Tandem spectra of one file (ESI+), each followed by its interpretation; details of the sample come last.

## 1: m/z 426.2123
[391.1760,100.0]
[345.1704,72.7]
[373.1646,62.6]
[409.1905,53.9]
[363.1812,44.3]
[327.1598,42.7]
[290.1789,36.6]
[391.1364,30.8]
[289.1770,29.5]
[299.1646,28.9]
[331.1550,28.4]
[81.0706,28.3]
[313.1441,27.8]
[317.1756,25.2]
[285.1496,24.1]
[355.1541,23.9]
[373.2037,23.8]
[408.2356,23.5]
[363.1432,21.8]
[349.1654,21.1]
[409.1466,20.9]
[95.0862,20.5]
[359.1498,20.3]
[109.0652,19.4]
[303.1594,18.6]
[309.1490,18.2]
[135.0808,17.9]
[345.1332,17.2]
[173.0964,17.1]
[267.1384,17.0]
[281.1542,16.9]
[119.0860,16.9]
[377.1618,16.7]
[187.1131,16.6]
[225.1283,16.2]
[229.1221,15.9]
C21H32NO8+; most likely C21H28O8 as [M+NH4]+. No structure assigned. (p = 0.93). Retention 391 s.
Fragment ions: m/z 81.0706 C6H9+ | m/z 95.0862 C7H11+ | m/z 109.0652 C7H9O+ | m/z 119.0860 C9H11+ | m/z 135.0808 C9H11O+ | m/z 173.0964 C12H13O+ | m/z 187.1131 C13H15O+ | m/z 225.1283 C16H17O+ | m/z 229.1221 C15H17O2+ | m/z 267.1384 C18H19O2+ | m/z 281.1542 C19H21O2+ | m/z 285.1496 C18H21O3+ | m/z 299.1646 C19H23O3+ | m/z 303.1594 C18H23O4+ | m/z 309.1490 C20H21O3+ | m/z 313.1441 C19H21O4+ | m/z 317.1756 C19H25O4+ | m/z 327.1598 C20H23O4+ (CH9NO4 lost) | m/z 331.1550 C19H23O5+ (C2H9NO3 lost) | m/z 345.1332 C19H21O6+ (C2H11NO2 lost) | m/z 345.1704 C20H25O5+ (CH7NO3 lost) | m/z 349.1654 C19H25O6+ (C2H7NO2 lost) | m/z 355.1541 C21H23O5+ (H9NO3 lost) | m/z 359.1498 C20H23O6+ (CH9NO2 lost) | m/z 363.1812 C20H27O6+ (CH5NO2 lost) | m/z 373.1646 C21H25O6+ (2 H2O + NH3 lost) | m/z 391.1760 C21H27O7+ (H2O + NH3 lost)

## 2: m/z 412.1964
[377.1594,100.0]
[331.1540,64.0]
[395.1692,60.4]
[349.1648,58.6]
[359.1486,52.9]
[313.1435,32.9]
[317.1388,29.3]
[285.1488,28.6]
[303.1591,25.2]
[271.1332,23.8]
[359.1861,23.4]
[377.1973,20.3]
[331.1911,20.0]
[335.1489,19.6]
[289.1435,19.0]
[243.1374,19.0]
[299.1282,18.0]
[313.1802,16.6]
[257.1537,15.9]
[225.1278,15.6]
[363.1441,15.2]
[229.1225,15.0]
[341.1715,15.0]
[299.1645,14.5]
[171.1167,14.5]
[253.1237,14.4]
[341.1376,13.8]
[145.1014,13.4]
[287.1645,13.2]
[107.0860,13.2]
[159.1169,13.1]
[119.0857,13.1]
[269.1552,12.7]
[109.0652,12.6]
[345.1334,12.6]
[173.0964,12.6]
C20H30NO8+; most likely C20H26O8 as [M+NH4]+. No structure assigned. (p = 0.98). Retention 388 s.
Fragment ions: m/z 107.0860 C8H11+ | m/z 109.0652 C7H9O+ | m/z 119.0857 C9H11+ | m/z 159.1169 C12H15+ | m/z 171.1167 C13H15+ | m/z 173.0964 C12H13O+ | m/z 225.1278 C16H17O+ | m/z 229.1225 C15H17O2+ | m/z 253.1237 C17H17O2+ | m/z 257.1537 C17H21O2+ | m/z 269.1552 C18H21O2+ | m/z 271.1332 C17H19O3+ | m/z 285.1488 C18H21O3+ | m/z 287.1645 C18H23O3+ | m/z 289.1435 C17H21O4+ | m/z 299.1282 C18H19O4+ | m/z 299.1645 C19H23O3+ | m/z 303.1591 C18H23O4+ | m/z 313.1435 C19H21O4+ (CH9NO4 lost) | m/z 317.1388 C18H21O5+ (C2H9NO3 lost) | m/z 331.1540 C19H23O5+ (CH7NO3 lost) | m/z 335.1489 C18H23O6+ (C2H7NO2 lost) | m/z 345.1334 C19H21O6+ (CH9NO2 lost) | m/z 349.1648 C19H25O6+ (CH5NO2 lost) | m/z 363.1441 C19H23O7+ (CH7NO lost) | m/z 377.1594 C20H25O7+ (H2O + NH3 lost)

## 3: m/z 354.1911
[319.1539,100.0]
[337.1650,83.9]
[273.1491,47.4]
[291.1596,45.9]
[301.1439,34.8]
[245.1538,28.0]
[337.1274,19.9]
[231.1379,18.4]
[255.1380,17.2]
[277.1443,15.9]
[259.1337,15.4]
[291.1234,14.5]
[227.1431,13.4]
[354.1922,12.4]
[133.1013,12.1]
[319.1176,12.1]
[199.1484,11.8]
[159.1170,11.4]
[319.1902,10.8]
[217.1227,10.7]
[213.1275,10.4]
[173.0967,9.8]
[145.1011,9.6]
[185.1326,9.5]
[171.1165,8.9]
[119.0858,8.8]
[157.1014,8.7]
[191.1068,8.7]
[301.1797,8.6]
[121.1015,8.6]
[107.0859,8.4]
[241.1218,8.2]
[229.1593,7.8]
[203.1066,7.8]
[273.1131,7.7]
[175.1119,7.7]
C18H28NO6+; most likely C18H24O6 as [M+NH4]+. No structure assigned. (p = 0.99). Retention 392 s.
Fragment ions: m/z 107.0859 C8H11+ | m/z 119.0858 C9H11+ | m/z 157.1014 C12H13+ | m/z 159.1170 C12H15+ | m/z 171.1165 C13H15+ | m/z 173.0967 C12H13O+ | m/z 175.1119 C12H15O+ | m/z 185.1326 C14H17+ | m/z 191.1068 C12H15O2+ | m/z 199.1484 C15H19+ | m/z 203.1066 C13H15O2+ | m/z 213.1275 C15H17O+ | m/z 217.1227 C14H17O2+ | m/z 227.1431 C16H19O+ | m/z 229.1593 C16H21O+ | m/z 231.1379 C15H19O2+ | m/z 245.1538 C16H21O2+ | m/z 255.1380 C17H19O2+ (CH9NO4 lost) | m/z 259.1337 C16H19O3+ (C2H9NO3 lost) | m/z 273.1131 C16H17O4+ (C2H11NO2 lost) | m/z 273.1491 C17H21O3+ (CH7NO3 lost) | m/z 277.1443 C16H21O4+ (C2H7NO2 lost) | m/z 291.1234 C16H19O5+ (C2H9NO lost) | m/z 291.1596 C17H23O4+ (CH5NO2 lost) | m/z 301.1439 C18H21O4+ (2 H2O + NH3 lost) | m/z 319.1539 C18H23O5+ (H2O + NH3 lost) | m/z 337.1650 C18H25O6+ (NH3 lost) | m/z 354.1922 precursor

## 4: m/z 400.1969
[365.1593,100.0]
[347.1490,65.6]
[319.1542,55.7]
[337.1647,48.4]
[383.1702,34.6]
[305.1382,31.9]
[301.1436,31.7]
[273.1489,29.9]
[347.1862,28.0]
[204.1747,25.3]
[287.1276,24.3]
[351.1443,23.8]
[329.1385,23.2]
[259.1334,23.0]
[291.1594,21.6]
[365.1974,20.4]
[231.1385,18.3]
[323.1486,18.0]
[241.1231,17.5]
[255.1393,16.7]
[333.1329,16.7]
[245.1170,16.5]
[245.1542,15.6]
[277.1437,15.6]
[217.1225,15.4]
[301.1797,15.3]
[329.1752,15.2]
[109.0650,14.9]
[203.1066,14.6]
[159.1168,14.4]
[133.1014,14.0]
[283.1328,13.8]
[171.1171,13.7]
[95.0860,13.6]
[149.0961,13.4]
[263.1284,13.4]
Ion formula C19H30NO8+; adduct and structure open. (p = 1.00). Retention 384 s.
Fragment ions: m/z 95.0860 C7H11+ | m/z 109.0650 C7H9O+ | m/z 149.0961 C10H13O+ | m/z 159.1168 C12H15+ | m/z 171.1171 C13H15+ | m/z 203.1066 C13H15O2+ | m/z 204.1747 C14H22N+ | m/z 217.1225 C14H17O2+ | m/z 231.1385 C15H19O2+ | m/z 241.1231 C16H17O2+ | m/z 245.1542 C16H21O2+ | m/z 255.1393 C17H19O2+ | m/z 259.1334 C16H19O3+ | m/z 263.1284 C15H19O4+ | m/z 273.1489 C17H21O3+ | m/z 277.1437 C16H21O4+ | m/z 283.1328 C18H19O3+ | m/z 287.1276 C17H19O4+ | m/z 291.1594 C17H23O4+ | m/z 301.1436 C18H21O4+ (CH9NO4 lost) | m/z 305.1382 C17H21O5+ (C2H9NO3 lost) | m/z 319.1542 C18H23O5+ (CH7NO3 lost) | m/z 329.1385 C19H21O5+ (H9NO3 lost) | m/z 337.1647 C18H25O6+ (CH5NO2 lost) | m/z 347.1490 C19H23O6+ (2 H2O + NH3 lost) | m/z 351.1443 C18H23O7+ (CH7NO lost) | m/z 365.1593 C19H25O7+ (H2O + NH3 lost) | m/z 383.1702 C19H27O8+ (NH3 lost)

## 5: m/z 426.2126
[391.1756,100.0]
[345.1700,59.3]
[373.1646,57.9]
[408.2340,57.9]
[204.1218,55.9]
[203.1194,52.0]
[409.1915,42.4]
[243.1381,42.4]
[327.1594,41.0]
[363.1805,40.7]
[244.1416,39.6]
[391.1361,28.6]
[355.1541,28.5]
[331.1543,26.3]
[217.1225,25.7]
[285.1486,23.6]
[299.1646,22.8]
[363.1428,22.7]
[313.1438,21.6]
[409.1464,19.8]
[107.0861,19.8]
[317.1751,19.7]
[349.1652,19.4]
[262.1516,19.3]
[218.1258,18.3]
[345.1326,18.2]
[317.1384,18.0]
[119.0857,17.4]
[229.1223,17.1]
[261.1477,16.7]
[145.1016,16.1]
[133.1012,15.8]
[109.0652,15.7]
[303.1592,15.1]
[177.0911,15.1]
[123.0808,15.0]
C21H32NO8+; most likely C21H28O8 as [M+NH4]+. No structure assigned. (p = 0.93). Retention 385 s.
Fragment ions: m/z 107.0861 C8H11+ | m/z 109.0652 C7H9O+ | m/z 119.0857 C9H11+ | m/z 123.0808 C8H11O+ | m/z 177.0911 C11H13O2+ | m/z 217.1225 C14H17O2+ | m/z 229.1223 C15H17O2+ | m/z 243.1381 C16H19O2+ | m/z 285.1486 C18H21O3+ | m/z 299.1646 C19H23O3+ | m/z 303.1592 C18H23O4+ | m/z 313.1438 C19H21O4+ | m/z 317.1384 C18H21O5+ | m/z 317.1751 C19H25O4+ | m/z 327.1594 C20H23O4+ (CH9NO4 lost) | m/z 331.1543 C19H23O5+ (C2H9NO3 lost) | m/z 345.1700 C20H25O5+ (CH7NO3 lost) | m/z 349.1652 C19H25O6+ (C2H7NO2 lost) | m/z 355.1541 C21H23O5+ (H9NO3 lost) | m/z 363.1805 C20H27O6+ (CH5NO2 lost) | m/z 373.1646 C21H25O6+ (2 H2O + NH3 lost) | m/z 391.1756 C21H27O7+ (H2O + NH3 lost)

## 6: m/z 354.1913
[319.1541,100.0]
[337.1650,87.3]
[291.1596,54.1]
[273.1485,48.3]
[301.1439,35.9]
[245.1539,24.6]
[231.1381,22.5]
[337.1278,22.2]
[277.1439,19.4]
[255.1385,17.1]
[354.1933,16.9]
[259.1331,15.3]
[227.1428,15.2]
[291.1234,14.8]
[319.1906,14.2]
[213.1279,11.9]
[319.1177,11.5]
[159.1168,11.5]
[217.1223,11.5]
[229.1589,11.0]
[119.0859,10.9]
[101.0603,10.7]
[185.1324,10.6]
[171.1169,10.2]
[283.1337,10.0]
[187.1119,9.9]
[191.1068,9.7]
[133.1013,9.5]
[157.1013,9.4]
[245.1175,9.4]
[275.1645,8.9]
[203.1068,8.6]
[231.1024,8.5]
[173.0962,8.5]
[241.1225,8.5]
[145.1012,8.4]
C18H28NO6+; most likely C18H24O6 as [M+NH4]+. No structure assigned. (p = 1.00). Retention 387 s.
Fragment ions: m/z 101.0603 C5H9O2+ | m/z 119.0859 C9H11+ | m/z 157.1013 C12H13+ | m/z 159.1168 C12H15+ | m/z 171.1169 C13H15+ | m/z 173.0962 C12H13O+ | m/z 185.1324 C14H17+ | m/z 187.1119 C13H15O+ | m/z 191.1068 C12H15O2+ | m/z 203.1068 C13H15O2+ | m/z 213.1279 C15H17O+ | m/z 217.1223 C14H17O2+ | m/z 227.1428 C16H19O+ | m/z 229.1589 C16H21O+ | m/z 231.1381 C15H19O2+ | m/z 241.1225 C16H17O2+ | m/z 245.1175 C15H17O3+ | m/z 245.1539 C16H21O2+ | m/z 255.1385 C17H19O2+ (CH9NO4 lost) | m/z 259.1331 C16H19O3+ (C2H9NO3 lost) | m/z 273.1485 C17H21O3+ (CH7NO3 lost) | m/z 275.1645 C17H23O3+ (CH5NO3 lost) | m/z 277.1439 C16H21O4+ (C2H7NO2 lost) | m/z 283.1337 C18H19O3+ (H9NO3 lost) | m/z 291.1234 C16H19O5+ (C2H9NO lost) | m/z 291.1596 C17H23O4+ (CH5NO2 lost) | m/z 301.1439 C18H21O4+ (2 H2O + NH3 lost) | m/z 319.1541 C18H23O5+ (H2O + NH3 lost) | m/z 337.1650 C18H25O6+ (NH3 lost) | m/z 354.1933 precursor

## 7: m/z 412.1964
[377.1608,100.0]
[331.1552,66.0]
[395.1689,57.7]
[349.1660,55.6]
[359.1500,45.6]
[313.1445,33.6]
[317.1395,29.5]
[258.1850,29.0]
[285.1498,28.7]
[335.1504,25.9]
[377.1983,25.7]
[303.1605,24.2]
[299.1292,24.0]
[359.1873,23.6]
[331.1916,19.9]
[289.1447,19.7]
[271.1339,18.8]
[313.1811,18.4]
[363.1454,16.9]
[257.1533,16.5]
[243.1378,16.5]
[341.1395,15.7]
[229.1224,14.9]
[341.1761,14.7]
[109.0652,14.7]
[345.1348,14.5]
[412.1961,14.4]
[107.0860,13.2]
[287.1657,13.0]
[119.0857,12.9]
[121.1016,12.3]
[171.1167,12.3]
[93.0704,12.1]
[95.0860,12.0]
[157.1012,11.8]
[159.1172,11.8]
Ion formula C20H30NO8+; adduct and structure open. (p = 1.00). Retention 394 s.
Fragment ions: m/z 93.0704 C7H9+ | m/z 95.0860 C7H11+ | m/z 107.0860 C8H11+ | m/z 109.0652 C7H9O+ | m/z 119.0857 C9H11+ | m/z 157.1012 C12H13+ | m/z 159.1172 C12H15+ | m/z 171.1167 C13H15+ | m/z 229.1224 C15H17O2+ | m/z 243.1378 C16H19O2+ | m/z 258.1850 C17H24NO+ | m/z 271.1339 C17H19O3+ | m/z 285.1498 C18H21O3+ | m/z 287.1657 C18H23O3+ | m/z 289.1447 C17H21O4+ | m/z 299.1292 C18H19O4+ | m/z 303.1605 C18H23O4+ | m/z 313.1445 C19H21O4+ (CH9NO4 lost) | m/z 317.1395 C18H21O5+ (C2H9NO3 lost) | m/z 331.1552 C19H23O5+ (CH7NO3 lost) | m/z 335.1504 C18H23O6+ (C2H7NO2 lost) | m/z 341.1395 C20H21O5+ (H9NO3 lost) | m/z 345.1348 C19H21O6+ (CH9NO2 lost) | m/z 349.1660 C19H25O6+ (CH5NO2 lost) | m/z 359.1500 C20H23O6+ (2 H2O + NH3 lost) | m/z 363.1454 C19H23O7+ (CH7NO lost) | m/z 377.1608 C20H25O7+ (H2O + NH3 lost) | m/z 412.1961 precursor

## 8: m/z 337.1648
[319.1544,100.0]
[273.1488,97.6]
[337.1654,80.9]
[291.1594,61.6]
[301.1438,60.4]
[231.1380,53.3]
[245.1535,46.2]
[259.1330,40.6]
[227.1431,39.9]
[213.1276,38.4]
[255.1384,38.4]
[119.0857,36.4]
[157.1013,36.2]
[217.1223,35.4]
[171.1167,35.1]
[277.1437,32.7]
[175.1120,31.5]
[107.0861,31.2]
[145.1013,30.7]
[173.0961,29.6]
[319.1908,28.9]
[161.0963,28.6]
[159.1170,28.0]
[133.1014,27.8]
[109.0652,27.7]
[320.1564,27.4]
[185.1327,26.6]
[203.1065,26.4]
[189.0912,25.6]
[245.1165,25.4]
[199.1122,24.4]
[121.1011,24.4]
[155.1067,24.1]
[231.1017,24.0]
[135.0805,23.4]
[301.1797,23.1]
Ion formula C18H25O6+; adduct and structure open. (p = 1.00). Retention 386 s.
Fragment ions: m/z 107.0861 C8H11+ | m/z 109.0652 C7H9O+ | m/z 119.0857 C9H11+ | m/z 135.0805 C9H11O+ | m/z 155.1067 C9H15O2+ | m/z 157.1013 C12H13+ | m/z 159.1170 C12H15+ | m/z 161.0963 C11H13O+ | m/z 171.1167 C13H15+ | m/z 173.0961 C12H13O+ | m/z 175.1120 C12H15O+ | m/z 185.1327 C14H17+ | m/z 189.0912 C12H13O2+ | m/z 199.1122 C14H15O+ | m/z 203.1065 C13H15O2+ | m/z 213.1276 C15H17O+ | m/z 217.1223 C14H17O2+ | m/z 227.1431 C16H19O+ | m/z 231.1017 C14H15O3+ | m/z 231.1380 C15H19O2+ | m/z 245.1535 C16H21O2+ (C2H4O4 lost) | m/z 255.1384 C17H19O2+ (CH6O4 lost) | m/z 259.1330 C16H19O3+ (C2H6O3 lost) | m/z 273.1488 C17H21O3+ (CH2O2 + H2O lost) | m/z 277.1437 C16H21O4+ (C2H4O2 lost) | m/z 291.1594 C17H23O4+ (CH2O2 lost) | m/z 301.1438 C18H21O4+ (2 H2O lost) | m/z 319.1544 C18H23O5+ (H2O lost) | m/z 337.1654 precursor

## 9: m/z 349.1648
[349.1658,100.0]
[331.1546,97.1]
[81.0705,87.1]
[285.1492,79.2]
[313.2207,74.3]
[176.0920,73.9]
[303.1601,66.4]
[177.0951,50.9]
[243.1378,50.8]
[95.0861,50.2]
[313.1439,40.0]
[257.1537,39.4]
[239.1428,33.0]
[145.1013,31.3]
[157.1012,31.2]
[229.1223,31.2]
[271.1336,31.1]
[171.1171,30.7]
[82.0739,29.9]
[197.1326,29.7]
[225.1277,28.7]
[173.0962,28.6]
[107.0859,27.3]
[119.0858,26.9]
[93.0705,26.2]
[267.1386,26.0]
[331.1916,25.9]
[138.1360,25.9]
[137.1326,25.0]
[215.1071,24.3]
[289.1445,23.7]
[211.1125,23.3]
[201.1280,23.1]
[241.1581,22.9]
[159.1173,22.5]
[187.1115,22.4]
Ion formula C19H25O6+; adduct and structure open. (p = 0.98). Retention 384 s.
Fragment ions: m/z 81.0705 C6H9+ | m/z 93.0705 C7H9+ | m/z 95.0861 C7H11+ | m/z 107.0859 C8H11+ | m/z 119.0858 C9H11+ | m/z 137.1326 C10H17+ | m/z 157.1012 C12H13+ | m/z 159.1173 C12H15+ | m/z 171.1171 C13H15+ | m/z 173.0962 C12H13O+ | m/z 187.1115 C13H15O+ | m/z 197.1326 C15H17+ | m/z 201.1280 C14H17O+ | m/z 211.1125 C15H15O+ | m/z 215.1071 C14H15O2+ | m/z 225.1277 C16H17O+ | m/z 229.1223 C15H17O2+ | m/z 239.1428 C17H19O+ | m/z 243.1378 C16H19O2+ | m/z 257.1537 C17H21O2+ (C2H4O4 lost) | m/z 267.1386 C18H19O2+ (CH6O4 lost) | m/z 271.1336 C17H19O3+ (C2H6O3 lost) | m/z 285.1492 C18H21O3+ (CH2O2 + H2O lost) | m/z 289.1445 C17H21O4+ (C2H4O2 lost) | m/z 303.1601 C18H23O4+ (CH2O2 lost) | m/z 313.1439 C19H21O4+ (2 H2O lost) | m/z 331.1546 C19H23O5+ (H2O lost) | m/z 349.1658 precursor

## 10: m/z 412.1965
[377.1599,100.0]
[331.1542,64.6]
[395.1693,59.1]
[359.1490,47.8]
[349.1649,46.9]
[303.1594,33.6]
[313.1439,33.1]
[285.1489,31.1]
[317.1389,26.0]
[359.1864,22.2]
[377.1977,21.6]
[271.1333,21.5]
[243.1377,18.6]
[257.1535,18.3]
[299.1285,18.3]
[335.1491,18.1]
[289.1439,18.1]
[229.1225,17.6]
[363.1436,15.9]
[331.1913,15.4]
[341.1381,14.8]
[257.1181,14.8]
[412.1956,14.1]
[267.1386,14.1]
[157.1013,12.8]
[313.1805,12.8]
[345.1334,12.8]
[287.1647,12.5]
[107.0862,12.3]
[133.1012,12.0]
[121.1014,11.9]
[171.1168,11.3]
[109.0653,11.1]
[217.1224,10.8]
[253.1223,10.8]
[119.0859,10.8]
C20H30NO8+; most likely C20H26O8 as [M+NH4]+. No structure assigned. (p = 0.98). Retention 382 s.
Fragment ions: m/z 107.0862 C8H11+ | m/z 109.0653 C7H9O+ | m/z 119.0859 C9H11+ | m/z 157.1013 C12H13+ | m/z 171.1168 C13H15+ | m/z 217.1224 C14H17O2+ | m/z 229.1225 C15H17O2+ | m/z 243.1377 C16H19O2+ | m/z 253.1223 C17H17O2+ | m/z 257.1535 C17H21O2+ | m/z 267.1386 C18H19O2+ | m/z 271.1333 C17H19O3+ | m/z 285.1489 C18H21O3+ | m/z 287.1647 C18H23O3+ | m/z 289.1439 C17H21O4+ | m/z 299.1285 C18H19O4+ | m/z 303.1594 C18H23O4+ | m/z 313.1439 C19H21O4+ (CH9NO4 lost) | m/z 317.1389 C18H21O5+ (C2H9NO3 lost) | m/z 331.1542 C19H23O5+ (CH7NO3 lost) | m/z 335.1491 C18H23O6+ (C2H7NO2 lost) | m/z 345.1334 C19H21O6+ (CH9NO2 lost) | m/z 349.1649 C19H25O6+ (CH5NO2 lost) | m/z 359.1490 C20H23O6+ (2 H2O + NH3 lost) | m/z 377.1599 C20H25O7+ (H2O + NH3 lost) | m/z 412.1956 precursor

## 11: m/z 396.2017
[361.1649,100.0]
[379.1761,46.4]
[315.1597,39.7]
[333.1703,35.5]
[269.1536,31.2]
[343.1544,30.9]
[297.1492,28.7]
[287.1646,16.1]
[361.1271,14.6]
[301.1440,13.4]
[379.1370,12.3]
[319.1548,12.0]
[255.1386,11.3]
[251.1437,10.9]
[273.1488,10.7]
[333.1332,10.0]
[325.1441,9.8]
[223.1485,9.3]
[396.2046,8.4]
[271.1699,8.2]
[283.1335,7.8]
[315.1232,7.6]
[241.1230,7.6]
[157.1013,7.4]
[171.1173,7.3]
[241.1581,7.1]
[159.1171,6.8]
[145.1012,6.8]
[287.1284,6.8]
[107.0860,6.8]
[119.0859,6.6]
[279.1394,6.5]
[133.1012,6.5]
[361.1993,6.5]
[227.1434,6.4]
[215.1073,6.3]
C20H30NO7+; most likely C20H26O7 as [M+NH4]+. No structure assigned. (p = 0.98). Retention 385 s.
Fragment ions: m/z 107.0860 C8H11+ | m/z 119.0859 C9H11+ | m/z 157.1013 C12H13+ | m/z 159.1171 C12H15+ | m/z 171.1173 C13H15+ | m/z 215.1073 C14H15O2+ | m/z 223.1485 C17H19+ | m/z 227.1434 C16H19O+ | m/z 251.1437 C18H19O+ | m/z 255.1386 C17H19O2+ | m/z 269.1536 C18H21O2+ | m/z 271.1699 C18H23O2+ | m/z 273.1488 C17H21O3+ | m/z 279.1394 C19H19O2+ | m/z 283.1335 C18H19O3+ | m/z 287.1284 C17H19O4+ | m/z 287.1646 C18H23O3+ | m/z 297.1492 C19H21O3+ (CH9NO4 lost) | m/z 301.1440 C18H21O4+ (C2H9NO3 lost) | m/z 315.1232 C18H19O5+ (C2H11NO2 lost) | m/z 315.1597 C19H23O4+ (CH7NO3 lost) | m/z 319.1548 C18H23O5+ (C2H7NO2 lost) | m/z 325.1441 C20H21O4+ (H9NO3 lost) | m/z 333.1332 C18H21O6+ (C2H9NO lost) | m/z 333.1703 C19H25O5+ (CH5NO2 lost) | m/z 343.1544 C20H23O5+ (2 H2O + NH3 lost) | m/z 361.1649 C20H25O6+ (H2O + NH3 lost) | m/z 379.1761 C20H27O7+ (NH3 lost) | m/z 396.2046 precursor

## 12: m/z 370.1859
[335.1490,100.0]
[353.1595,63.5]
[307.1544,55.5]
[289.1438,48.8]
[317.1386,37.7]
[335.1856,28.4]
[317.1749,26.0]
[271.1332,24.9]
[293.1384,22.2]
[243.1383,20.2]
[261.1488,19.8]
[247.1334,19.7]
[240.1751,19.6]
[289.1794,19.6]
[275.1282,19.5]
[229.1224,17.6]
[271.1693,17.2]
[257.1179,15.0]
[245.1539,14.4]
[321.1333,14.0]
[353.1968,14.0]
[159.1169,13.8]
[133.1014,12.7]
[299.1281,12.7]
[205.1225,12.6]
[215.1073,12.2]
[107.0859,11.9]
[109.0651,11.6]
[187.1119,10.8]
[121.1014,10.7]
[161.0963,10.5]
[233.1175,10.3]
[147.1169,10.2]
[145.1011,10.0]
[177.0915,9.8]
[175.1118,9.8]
C18H28NO7+; most likely C18H24O7 as [M+NH4]+. No structure assigned. (p = 0.97). Retention 390 s.
Fragment ions: m/z 107.0859 C8H11+ | m/z 109.0651 C7H9O+ | m/z 147.1169 C11H15+ | m/z 159.1169 C12H15+ | m/z 161.0963 C11H13O+ | m/z 175.1118 C12H15O+ | m/z 177.0915 C11H13O2+ | m/z 187.1119 C13H15O+ | m/z 205.1225 C13H17O2+ | m/z 229.1224 C15H17O2+ | m/z 233.1175 C14H17O3+ | m/z 240.1751 C17H22N+ | m/z 243.1383 C16H19O2+ | m/z 245.1539 C16H21O2+ | m/z 247.1334 C15H19O3+ | m/z 257.1179 C16H17O3+ | m/z 261.1488 C16H21O3+ | m/z 271.1332 C17H19O3+ (CH9NO4 lost) | m/z 275.1282 C16H19O4+ (C2H9NO3 lost) | m/z 289.1438 C17H21O4+ (CH7NO3 lost) | m/z 293.1384 C16H21O5+ (C2H7NO2 lost) | m/z 299.1281 C18H19O4+ (H9NO3 lost) | m/z 307.1544 C17H23O5+ (CH5NO2 lost) | m/z 317.1386 C18H21O5+ (2 H2O + NH3 lost) | m/z 321.1333 C17H21O6+ (CH7NO lost) | m/z 335.1490 C18H23O6+ (H2O + NH3 lost) | m/z 353.1595 C18H25O7+ (NH3 lost)

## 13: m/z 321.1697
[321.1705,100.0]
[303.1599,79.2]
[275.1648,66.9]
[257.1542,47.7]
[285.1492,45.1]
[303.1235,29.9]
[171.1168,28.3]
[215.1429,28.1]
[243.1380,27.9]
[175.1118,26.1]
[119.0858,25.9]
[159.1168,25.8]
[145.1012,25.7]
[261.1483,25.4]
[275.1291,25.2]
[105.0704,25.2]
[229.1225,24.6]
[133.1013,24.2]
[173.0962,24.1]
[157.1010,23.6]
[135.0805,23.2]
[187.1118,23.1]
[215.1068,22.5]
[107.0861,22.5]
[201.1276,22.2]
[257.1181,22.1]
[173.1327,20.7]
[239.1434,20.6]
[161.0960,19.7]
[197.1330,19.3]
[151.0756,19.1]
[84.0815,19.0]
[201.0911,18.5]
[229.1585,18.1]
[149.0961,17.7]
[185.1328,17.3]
Level 4: C18H25O5+. Retention 389 s.
Fragment ions: m/z 105.0704 C8H9+ | m/z 107.0861 C8H11+ | m/z 119.0858 C9H11+ | m/z 135.0805 C9H11O+ | m/z 149.0961 C10H13O+ | m/z 151.0756 C9H11O2+ | m/z 157.1010 C12H13+ | m/z 159.1168 C12H15+ | m/z 161.0960 C11H13O+ | m/z 171.1168 C13H15+ | m/z 173.0962 C12H13O+ | m/z 173.1327 C13H17+ | m/z 175.1118 C12H15O+ | m/z 185.1328 C14H17+ | m/z 187.1118 C13H15O+ | m/z 197.1330 C15H17+ | m/z 201.0911 C13H13O2+ | m/z 201.1276 C14H17O+ | m/z 215.1068 C14H15O2+ | m/z 215.1429 C15H19O+ | m/z 229.1225 C15H17O2+ (C3H8O3 lost) | m/z 229.1585 C16H21O+ (C2H4O4 lost) | m/z 239.1434 C17H19O+ (CH6O4 lost) | m/z 243.1380 C16H19O2+ (C2H6O3 lost) | m/z 257.1181 C16H17O3+ (C2H8O2 lost) | m/z 257.1542 C17H21O2+ (CH2O2 + H2O lost) | m/z 261.1483 C16H21O3+ (C2H4O2 lost) | m/z 275.1291 C16H19O4+ (C2H6O lost) | m/z 275.1648 C17H23O3+ (CH2O2 lost) | m/z 285.1492 C18H21O3+ (2 H2O lost) | m/z 303.1599 C18H23O4+ (H2O lost) | m/z 321.1705 precursor

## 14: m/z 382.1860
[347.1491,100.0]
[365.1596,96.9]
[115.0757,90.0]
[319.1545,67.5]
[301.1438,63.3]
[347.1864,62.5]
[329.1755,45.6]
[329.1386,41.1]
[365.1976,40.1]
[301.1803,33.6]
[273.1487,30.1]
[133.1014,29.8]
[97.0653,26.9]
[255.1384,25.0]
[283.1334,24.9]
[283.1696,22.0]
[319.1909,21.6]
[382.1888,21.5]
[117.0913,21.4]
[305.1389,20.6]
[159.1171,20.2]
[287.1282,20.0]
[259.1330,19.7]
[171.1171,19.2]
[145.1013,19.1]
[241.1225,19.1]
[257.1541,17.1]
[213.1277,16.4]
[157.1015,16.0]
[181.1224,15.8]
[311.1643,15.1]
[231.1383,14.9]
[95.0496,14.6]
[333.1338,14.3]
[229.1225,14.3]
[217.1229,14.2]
C19H28NO7+; most likely C19H24O7 as [M+NH4]+. No structure assigned. (p = 0.93). Retention 387 s.
Fragment ions: m/z 95.0496 C6H7O+ | m/z 97.0653 C6H9O+ | m/z 115.0757 C6H11O2+ | m/z 117.0913 C6H13O2+ | m/z 157.1015 C12H13+ | m/z 159.1171 C12H15+ | m/z 171.1171 C13H15+ | m/z 181.1224 C11H17O2+ | m/z 213.1277 C15H17O+ | m/z 217.1229 C14H17O2+ | m/z 229.1225 C15H17O2+ | m/z 231.1383 C15H19O2+ | m/z 241.1225 C16H17O2+ | m/z 255.1384 C17H19O2+ | m/z 257.1541 C17H21O2+ | m/z 259.1330 C16H19O3+ | m/z 273.1487 C17H21O3+ | m/z 283.1334 C18H19O3+ (CH9NO4 lost) | m/z 287.1282 C17H19O4+ (C2H9NO3 lost) | m/z 301.1438 C18H21O4+ (CH7NO3 lost) | m/z 305.1389 C17H21O5+ (C2H7NO2 lost) | m/z 319.1545 C18H23O5+ (CH5NO2 lost) | m/z 329.1386 C19H21O5+ (2 H2O + NH3 lost) | m/z 333.1338 C18H21O6+ (CH7NO lost) | m/z 347.1491 C19H23O6+ (H2O + NH3 lost) | m/z 365.1596 C19H25O7+ (NH3 lost) | m/z 382.1888 precursor

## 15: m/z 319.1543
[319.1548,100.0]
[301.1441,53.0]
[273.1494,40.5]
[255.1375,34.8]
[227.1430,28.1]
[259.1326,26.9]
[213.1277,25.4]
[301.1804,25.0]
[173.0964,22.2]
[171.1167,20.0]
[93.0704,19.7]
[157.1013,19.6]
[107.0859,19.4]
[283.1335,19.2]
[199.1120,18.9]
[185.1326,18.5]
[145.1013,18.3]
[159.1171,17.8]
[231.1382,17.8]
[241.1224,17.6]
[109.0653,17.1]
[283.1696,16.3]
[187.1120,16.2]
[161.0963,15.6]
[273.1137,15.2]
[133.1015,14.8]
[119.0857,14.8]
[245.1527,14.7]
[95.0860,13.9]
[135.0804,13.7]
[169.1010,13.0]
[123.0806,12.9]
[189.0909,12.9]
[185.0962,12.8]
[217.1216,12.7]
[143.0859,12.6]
Ion formula C18H23O5+; adduct and structure open. (p = 1.00). Retention 390 s.
Fragment ions: m/z 93.0704 C7H9+ | m/z 95.0860 C7H11+ | m/z 107.0859 C8H11+ | m/z 109.0653 C7H9O+ | m/z 119.0857 C9H11+ | m/z 123.0806 C8H11O+ | m/z 135.0804 C9H11O+ | m/z 143.0859 C11H11+ | m/z 157.1013 C12H13+ | m/z 159.1171 C12H15+ | m/z 161.0963 C11H13O+ | m/z 169.1010 C13H13+ | m/z 171.1167 C13H15+ | m/z 173.0964 C12H13O+ | m/z 185.0962 C13H13O+ | m/z 185.1326 C14H17+ | m/z 187.1120 C13H15O+ | m/z 189.0909 C12H13O2+ | m/z 199.1120 C14H15O+ | m/z 213.1277 C15H17O+ | m/z 227.1430 C16H19O+ (C2H4O4 lost) | m/z 231.1382 C15H19O2+ (C3H4O3 lost) | m/z 241.1224 C16H17O2+ (C2H6O3 lost) | m/z 259.1326 C16H19O3+ (C2H4O2 lost) | m/z 273.1137 C16H17O4+ (C2H6O lost) | m/z 273.1494 C17H21O3+ (CH2O2 lost) | m/z 283.1335 C18H19O3+ (2 H2O lost) | m/z 301.1441 C18H21O4+ (H2O lost) | m/z 319.1548 precursor

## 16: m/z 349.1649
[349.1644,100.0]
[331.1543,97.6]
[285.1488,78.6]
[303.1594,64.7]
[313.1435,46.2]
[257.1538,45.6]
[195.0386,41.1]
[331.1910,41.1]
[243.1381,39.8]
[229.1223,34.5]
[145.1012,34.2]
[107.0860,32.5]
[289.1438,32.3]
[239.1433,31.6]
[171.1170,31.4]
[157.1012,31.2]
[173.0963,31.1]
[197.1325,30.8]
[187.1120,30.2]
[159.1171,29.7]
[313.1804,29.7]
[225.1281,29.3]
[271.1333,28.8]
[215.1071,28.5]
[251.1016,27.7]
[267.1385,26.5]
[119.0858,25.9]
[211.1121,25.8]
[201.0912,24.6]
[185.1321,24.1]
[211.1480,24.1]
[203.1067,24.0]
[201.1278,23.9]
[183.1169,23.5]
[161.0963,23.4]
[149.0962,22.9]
Ion formula C19H25O6+; adduct and structure open. (p = 1.00). Retention 390 s.
Fragment ions: m/z 107.0860 C8H11+ | m/z 119.0858 C9H11+ | m/z 149.0962 C10H13O+ | m/z 157.1012 C12H13+ | m/z 159.1171 C12H15+ | m/z 161.0963 C11H13O+ | m/z 171.1170 C13H15+ | m/z 173.0963 C12H13O+ | m/z 183.1169 C14H15+ | m/z 185.1321 C14H17+ | m/z 187.1120 C13H15O+ | m/z 197.1325 C15H17+ | m/z 201.0912 C13H13O2+ | m/z 201.1278 C14H17O+ | m/z 203.1067 C13H15O2+ | m/z 211.1121 C15H15O+ | m/z 211.1480 C16H19+ | m/z 215.1071 C14H15O2+ | m/z 225.1281 C16H17O+ | m/z 229.1223 C15H17O2+ | m/z 239.1433 C17H19O+ | m/z 243.1381 C16H19O2+ | m/z 257.1538 C17H21O2+ (C2H4O4 lost) | m/z 267.1385 C18H19O2+ (CH6O4 lost) | m/z 271.1333 C17H19O3+ (C2H6O3 lost) | m/z 285.1488 C18H21O3+ (CH2O2 + H2O lost) | m/z 289.1438 C17H21O4+ (C2H4O2 lost) | m/z 303.1594 C18H23O4+ (CH2O2 lost) | m/z 313.1435 C19H21O4+ (2 H2O lost) | m/z 331.1543 C19H23O5+ (H2O lost) | m/z 349.1644 precursor

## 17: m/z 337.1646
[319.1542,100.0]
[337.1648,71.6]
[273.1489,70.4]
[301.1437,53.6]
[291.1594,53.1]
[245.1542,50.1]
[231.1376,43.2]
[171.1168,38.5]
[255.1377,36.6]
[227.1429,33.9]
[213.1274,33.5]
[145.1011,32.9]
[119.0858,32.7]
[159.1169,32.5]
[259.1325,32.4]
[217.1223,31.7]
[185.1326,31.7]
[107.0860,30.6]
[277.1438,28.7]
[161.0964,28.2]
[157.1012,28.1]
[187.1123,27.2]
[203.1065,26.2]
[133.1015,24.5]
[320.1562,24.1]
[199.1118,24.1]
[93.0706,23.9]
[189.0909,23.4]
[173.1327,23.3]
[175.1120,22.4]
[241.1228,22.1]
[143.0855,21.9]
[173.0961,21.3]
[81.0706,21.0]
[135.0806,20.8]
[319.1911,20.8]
Ion formula C18H25O6+; adduct and structure open. (p = 1.00). Retention 392 s.
Fragment ions: m/z 81.0706 C6H9+ | m/z 93.0706 C7H9+ | m/z 107.0860 C8H11+ | m/z 119.0858 C9H11+ | m/z 135.0806 C9H11O+ | m/z 143.0855 C11H11+ | m/z 157.1012 C12H13+ | m/z 159.1169 C12H15+ | m/z 161.0964 C11H13O+ | m/z 171.1168 C13H15+ | m/z 173.0961 C12H13O+ | m/z 173.1327 C13H17+ | m/z 175.1120 C12H15O+ | m/z 185.1326 C14H17+ | m/z 187.1123 C13H15O+ | m/z 189.0909 C12H13O2+ | m/z 199.1118 C14H15O+ | m/z 203.1065 C13H15O2+ | m/z 213.1274 C15H17O+ | m/z 217.1223 C14H17O2+ | m/z 227.1429 C16H19O+ | m/z 231.1376 C15H19O2+ | m/z 241.1228 C16H17O2+ (C2H8O4 lost) | m/z 245.1542 C16H21O2+ (C2H4O4 lost) | m/z 255.1377 C17H19O2+ (CH6O4 lost) | m/z 273.1489 C17H21O3+ (CH2O2 + H2O lost) | m/z 277.1438 C16H21O4+ (C2H4O2 lost) | m/z 291.1594 C17H23O4+ (CH2O2 lost) | m/z 301.1437 C18H21O4+ (2 H2O lost) | m/z 319.1542 C18H23O5+ (H2O lost) | m/z 337.1648 precursor

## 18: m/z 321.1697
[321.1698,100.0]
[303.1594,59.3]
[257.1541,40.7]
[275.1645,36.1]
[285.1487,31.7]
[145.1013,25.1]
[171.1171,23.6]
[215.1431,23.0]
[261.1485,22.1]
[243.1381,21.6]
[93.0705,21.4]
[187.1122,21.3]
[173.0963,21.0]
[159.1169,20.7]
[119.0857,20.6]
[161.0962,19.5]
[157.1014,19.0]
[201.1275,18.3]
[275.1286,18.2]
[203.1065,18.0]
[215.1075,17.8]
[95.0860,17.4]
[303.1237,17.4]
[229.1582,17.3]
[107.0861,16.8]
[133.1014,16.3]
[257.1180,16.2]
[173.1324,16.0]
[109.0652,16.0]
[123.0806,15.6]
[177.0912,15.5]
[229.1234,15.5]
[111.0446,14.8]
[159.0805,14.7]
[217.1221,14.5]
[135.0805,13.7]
Ion formula C18H25O5+; adduct and structure open. (p = 1.00). Retention 395 s.
Fragment ions: m/z 93.0705 C7H9+ | m/z 95.0860 C7H11+ | m/z 107.0861 C8H11+ | m/z 109.0652 C7H9O+ | m/z 111.0446 C6H7O2+ | m/z 119.0857 C9H11+ | m/z 123.0806 C8H11O+ | m/z 135.0805 C9H11O+ | m/z 157.1014 C12H13+ | m/z 159.0805 C11H11O+ | m/z 159.1169 C12H15+ | m/z 161.0962 C11H13O+ | m/z 171.1171 C13H15+ | m/z 173.0963 C12H13O+ | m/z 173.1324 C13H17+ | m/z 177.0912 C11H13O2+ | m/z 187.1122 C13H15O+ | m/z 201.1275 C14H17O+ | m/z 203.1065 C13H15O2+ | m/z 215.1075 C14H15O2+ | m/z 215.1431 C15H19O+ | m/z 217.1221 C14H17O2+ | m/z 229.1234 C15H17O2+ (C3H8O3 lost) | m/z 243.1381 C16H19O2+ (C2H6O3 lost) | m/z 257.1180 C16H17O3+ (C2H8O2 lost) | m/z 257.1541 C17H21O2+ (CH2O2 + H2O lost) | m/z 261.1485 C16H21O3+ (C2H4O2 lost) | m/z 275.1286 C16H19O4+ (C2H6O lost) | m/z 275.1645 C17H23O3+ (CH2O2 lost) | m/z 285.1487 C18H21O3+ (2 H2O lost) | m/z 303.1594 C18H23O4+ (H2O lost) | m/z 321.1698 precursor

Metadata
Source given for the study: environmental samples
MS platform: Q Exactive
Study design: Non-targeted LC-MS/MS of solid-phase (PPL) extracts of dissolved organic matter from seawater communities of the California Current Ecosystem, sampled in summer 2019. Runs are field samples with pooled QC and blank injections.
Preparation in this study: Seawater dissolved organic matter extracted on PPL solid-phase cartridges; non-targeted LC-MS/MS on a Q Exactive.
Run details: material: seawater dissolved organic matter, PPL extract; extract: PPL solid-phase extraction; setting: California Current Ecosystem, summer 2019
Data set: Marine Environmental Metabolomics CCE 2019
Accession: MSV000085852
